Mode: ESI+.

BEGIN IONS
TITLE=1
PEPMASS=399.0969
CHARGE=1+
58.0289 36 C2H4NO+
77.0386 28 C6H5+ phenyl
79.0542 42 C6H7+
90.0338 56 C6H4N+
95.0491 68 C6H7O+
105.0448 23 C6H5N2+
114.0298 50 C3H4N3O2+
116.0455 974 C3H6N3O2+
135.0440 457 C8H7O2+ (*c1ccccc1C(=O)OC)
146.0236 67
156.0768 22 C6H10N3O2+ (*n1nc(OCCC)n(C)c1=O)
158.0924 655 C6H12N3O2+ (*n1nc(OCCC)n(C)c1=O)
168.9954 56 C7H5O3S+
199.0060 999 C8H7O4S+ (*S(=O)(=O)c1ccccc1C(=O)OC)
209.9856 266
282.0180 23 C10H8N3O5S+ (C5H11NO2 lost)
325.0238 79 C11H9N4O6S+ (C4H10O lost)
367.0709 278 C14H15N4O6S+ (CH4O lost)
END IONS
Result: Level 2: Propoxycarbazone | C15H18N4O7S | [M+H]+ | CCCOc1nn(C(=O)NS(=O)(=O)c2ccccc2C(=O)OC)c(=O)n1C.
